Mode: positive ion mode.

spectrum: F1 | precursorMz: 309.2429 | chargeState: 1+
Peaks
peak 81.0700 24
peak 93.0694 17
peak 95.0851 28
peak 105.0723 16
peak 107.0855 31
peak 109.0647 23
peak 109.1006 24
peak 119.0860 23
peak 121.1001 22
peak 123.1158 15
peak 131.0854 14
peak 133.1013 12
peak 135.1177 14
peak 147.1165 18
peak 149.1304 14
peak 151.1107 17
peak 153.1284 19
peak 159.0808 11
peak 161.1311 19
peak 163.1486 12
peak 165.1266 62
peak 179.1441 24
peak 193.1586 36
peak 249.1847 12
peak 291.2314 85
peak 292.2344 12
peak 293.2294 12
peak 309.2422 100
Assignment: Fragment formulas: 291.2314 C19H31O2+, 193.1586 C13H21O+, 165.1266 C11H17O+. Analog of 8-[3-oxo-2-[(E)-pent-2-enyl]cyclopenten-1-yl]octanoic acid (CCC=CCC1=C(CCCCCCCC(=O)O)CCC1=O); mass difference +16.0313, +CH4. 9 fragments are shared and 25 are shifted. That gives C19H32O3 ([M+H]+). Treat the relationship as a lead only. Retention 508 s.

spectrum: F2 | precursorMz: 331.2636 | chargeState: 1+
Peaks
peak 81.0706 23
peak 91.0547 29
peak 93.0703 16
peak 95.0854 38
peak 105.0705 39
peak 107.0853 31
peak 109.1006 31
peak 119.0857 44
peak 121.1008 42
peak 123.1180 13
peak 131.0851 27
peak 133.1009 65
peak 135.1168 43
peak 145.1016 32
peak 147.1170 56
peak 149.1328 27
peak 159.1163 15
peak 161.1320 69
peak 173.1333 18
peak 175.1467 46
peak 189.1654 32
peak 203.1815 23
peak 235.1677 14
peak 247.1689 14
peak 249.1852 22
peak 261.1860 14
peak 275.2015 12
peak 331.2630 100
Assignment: Peaks explained: 161.1320 C12H17+, 133.1009 C10H13+. Likely formula C22H34O2 ([M+H]+, ion C22H35O2+). Estimated probability 0.71. Retention 518 s.

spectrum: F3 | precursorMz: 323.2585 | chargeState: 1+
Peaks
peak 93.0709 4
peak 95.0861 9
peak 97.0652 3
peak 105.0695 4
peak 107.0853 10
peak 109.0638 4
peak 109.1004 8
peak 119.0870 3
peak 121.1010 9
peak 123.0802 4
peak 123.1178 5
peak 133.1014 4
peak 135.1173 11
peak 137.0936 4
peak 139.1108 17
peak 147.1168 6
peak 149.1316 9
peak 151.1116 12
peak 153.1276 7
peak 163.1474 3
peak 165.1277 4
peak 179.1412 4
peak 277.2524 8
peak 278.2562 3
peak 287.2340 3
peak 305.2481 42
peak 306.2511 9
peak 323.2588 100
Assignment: Main product ions: 305.2481 C20H33O2+, 151.1116 C10H15O+, 139.1108 C9H15O+, 135.1173 C10H15+, 107.0853 C8H11+, 95.0861 C7H11+. Likely formula C20H34O3 ([M+H]+, ion C20H35O3+). Estimated probability 0.98. Retention 519 s.
Ranked candidates for C20H34O3 [M+H]+: CCCc1oc(CCCCCCCCCCC(=O)O)c(C)c1C (0.47) | CC1=C(CCC(C)CCCC(C)CC(=O)O)C(C)(C)CCC1=O (0.04) | other (0.49)

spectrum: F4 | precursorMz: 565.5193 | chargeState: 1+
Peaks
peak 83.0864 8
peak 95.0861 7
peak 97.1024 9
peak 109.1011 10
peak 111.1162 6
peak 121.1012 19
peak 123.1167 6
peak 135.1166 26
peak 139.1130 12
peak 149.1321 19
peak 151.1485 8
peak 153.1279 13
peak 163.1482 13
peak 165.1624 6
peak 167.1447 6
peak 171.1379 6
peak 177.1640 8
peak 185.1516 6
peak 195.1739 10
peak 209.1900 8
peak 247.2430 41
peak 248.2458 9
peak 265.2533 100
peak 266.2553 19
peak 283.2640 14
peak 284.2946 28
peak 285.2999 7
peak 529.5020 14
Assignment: Fragments: 265.2533 C18H33O+, 247.2430 C18H31+, 149.1321 C11H17+, 135.1166 C10H15+. The ion is C36H69O4+. Class: Fatty Acyls. Estimated probability 1.00. Retention 542 s.

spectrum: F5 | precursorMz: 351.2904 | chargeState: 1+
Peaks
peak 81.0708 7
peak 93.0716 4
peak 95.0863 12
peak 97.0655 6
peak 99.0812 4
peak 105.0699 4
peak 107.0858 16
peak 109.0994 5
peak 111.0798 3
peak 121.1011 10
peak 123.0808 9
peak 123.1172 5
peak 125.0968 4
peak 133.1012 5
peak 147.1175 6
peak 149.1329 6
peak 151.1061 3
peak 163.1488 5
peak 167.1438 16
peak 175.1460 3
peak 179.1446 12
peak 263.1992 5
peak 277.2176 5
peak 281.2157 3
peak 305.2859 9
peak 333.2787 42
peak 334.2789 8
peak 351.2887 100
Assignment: Main product ions: 333.2787 C22H37O2+, 167.1438 C11H19O+, 107.0858 C8H11+, 95.0863 C7H11+. The ion is C22H39O3+. Estimated probability 1.00. Retention 553 s.

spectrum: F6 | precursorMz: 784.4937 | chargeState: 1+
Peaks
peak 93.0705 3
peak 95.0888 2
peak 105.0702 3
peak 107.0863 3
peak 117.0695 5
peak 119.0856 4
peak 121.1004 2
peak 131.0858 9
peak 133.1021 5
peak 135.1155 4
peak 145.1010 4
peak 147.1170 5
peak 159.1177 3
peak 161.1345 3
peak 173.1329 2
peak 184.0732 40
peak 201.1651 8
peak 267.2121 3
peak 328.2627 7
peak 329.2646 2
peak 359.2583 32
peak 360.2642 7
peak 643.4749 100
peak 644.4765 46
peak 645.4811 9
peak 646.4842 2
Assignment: Fragments: 643.4749 C43H63O4+, 359.2583 C23H35O3+, 328.2627 C22H34NO+, 131.0858 C10H11+. The ion is C45H71NO8P+. Estimated probability 0.95. Retention 573 s.

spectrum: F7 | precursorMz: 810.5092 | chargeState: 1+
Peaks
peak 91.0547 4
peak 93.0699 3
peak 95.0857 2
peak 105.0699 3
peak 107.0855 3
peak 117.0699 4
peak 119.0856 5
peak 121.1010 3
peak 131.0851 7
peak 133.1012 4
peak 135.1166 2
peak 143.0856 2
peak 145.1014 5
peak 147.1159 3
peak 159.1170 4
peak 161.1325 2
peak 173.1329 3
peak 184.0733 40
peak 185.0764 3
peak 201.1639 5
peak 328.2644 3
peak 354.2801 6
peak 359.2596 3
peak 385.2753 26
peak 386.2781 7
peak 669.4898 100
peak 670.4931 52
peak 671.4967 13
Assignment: Fragments: 670.4931 C41H69NO4P+, 669.4898 C45H65O4+. The ion is C47H73NO8P+. Class: Glycerophospholipids. Estimated probability 0.97. Retention 586 s.

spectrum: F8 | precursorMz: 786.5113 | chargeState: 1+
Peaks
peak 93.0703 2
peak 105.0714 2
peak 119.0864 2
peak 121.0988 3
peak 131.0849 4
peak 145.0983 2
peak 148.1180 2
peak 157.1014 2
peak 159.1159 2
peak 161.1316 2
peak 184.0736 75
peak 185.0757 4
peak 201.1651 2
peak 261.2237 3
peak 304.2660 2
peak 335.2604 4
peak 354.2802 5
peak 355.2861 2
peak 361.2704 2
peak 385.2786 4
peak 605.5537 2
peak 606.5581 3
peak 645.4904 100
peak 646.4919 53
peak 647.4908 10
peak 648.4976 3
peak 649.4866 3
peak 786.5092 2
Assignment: Fragment formulas: 645.4904 C43H65O4+, 354.2802 C24H36NO+. The ion is C45H73NO8P+. Class: Glycerophospholipids. Estimated probability 0.97. Retention 591 s.

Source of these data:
Source given for the study: food metagenome
Mass spectrometer: maXis
Study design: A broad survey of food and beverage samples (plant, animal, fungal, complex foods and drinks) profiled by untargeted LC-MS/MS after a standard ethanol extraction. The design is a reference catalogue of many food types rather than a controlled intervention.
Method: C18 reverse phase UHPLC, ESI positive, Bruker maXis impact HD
Extract: ethanol-water (19:1)
Setting: solid material, frozen
Material: Smelt_raw
Dataset: GFOP - Food - Beverage - Data set 1
